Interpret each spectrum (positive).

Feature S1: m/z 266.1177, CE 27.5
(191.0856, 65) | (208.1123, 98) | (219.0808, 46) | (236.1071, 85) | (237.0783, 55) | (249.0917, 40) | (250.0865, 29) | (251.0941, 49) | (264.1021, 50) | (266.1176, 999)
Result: Ion formula C17H16NO2+; adduct and structure open.

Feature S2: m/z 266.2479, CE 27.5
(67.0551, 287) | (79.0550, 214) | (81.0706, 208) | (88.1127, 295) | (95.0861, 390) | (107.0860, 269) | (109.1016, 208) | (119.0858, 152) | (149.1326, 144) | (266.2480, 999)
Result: Ion formula C17H32NO+; adduct and structure open.

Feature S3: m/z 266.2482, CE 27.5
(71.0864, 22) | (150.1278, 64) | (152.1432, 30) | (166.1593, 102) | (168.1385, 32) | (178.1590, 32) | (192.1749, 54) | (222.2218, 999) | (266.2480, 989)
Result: Ion formula C17H32NO+; adduct and structure open.

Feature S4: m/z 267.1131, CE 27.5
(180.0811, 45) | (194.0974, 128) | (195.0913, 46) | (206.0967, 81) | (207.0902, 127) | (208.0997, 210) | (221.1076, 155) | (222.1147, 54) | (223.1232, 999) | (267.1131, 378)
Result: Ion C16H15N2O2+, likely [M+H]+ of C16H14N2O2; structure open.

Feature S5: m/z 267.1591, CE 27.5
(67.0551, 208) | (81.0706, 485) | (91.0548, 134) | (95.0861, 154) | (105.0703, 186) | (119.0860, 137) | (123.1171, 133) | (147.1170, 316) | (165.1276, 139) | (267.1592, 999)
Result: Ion formula C15H23O4+; adduct and structure open.

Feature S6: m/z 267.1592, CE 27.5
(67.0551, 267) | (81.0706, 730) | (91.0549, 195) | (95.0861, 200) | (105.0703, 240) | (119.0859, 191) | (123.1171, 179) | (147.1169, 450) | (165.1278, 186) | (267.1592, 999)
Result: Ion formula C15H23O4+; adduct and structure open.

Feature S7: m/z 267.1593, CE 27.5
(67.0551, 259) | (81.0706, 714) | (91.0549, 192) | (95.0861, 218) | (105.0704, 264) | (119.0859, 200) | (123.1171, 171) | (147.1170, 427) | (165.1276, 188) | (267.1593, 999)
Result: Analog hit: Jasmonic acid | CCC=CCC1C(=O)CCC1CC(=O)O | [M+H]+ | delta +56.0262 | +C3H4O. (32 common, 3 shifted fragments) Formula C15H22O4, [M+H]+. Treat the relationship as a lead only.

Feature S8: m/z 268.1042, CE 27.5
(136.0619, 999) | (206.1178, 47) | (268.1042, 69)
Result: Ion formula C10H14N5O4+; adduct and structure open.
Ranked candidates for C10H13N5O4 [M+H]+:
2-(hydroxymethyl)-5-(2-imino-1H-purin-9-yl)oxolane-3,4-diol, N=c1nc2c(c[nH]1)ncn2C1OC(CO)C(O)C1O, p=14%
Adenosine, Nc1ncnc2c1ncn2C1OC(CO)C(O)C1O, p=8%
2-(6-aminopurin-9-yl)-5-methoxyoxolane-3,4-diol, COC1OC(n2cnc3c(N)ncnc32)C(O)C1O, p=7%
none of these, p=71%

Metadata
Species named by the depositors: Erythrina variegata
Acquired on: Q Exactive
Title: Reference metabolome of Erythrina variegata, several tissues, redundant spectra removed
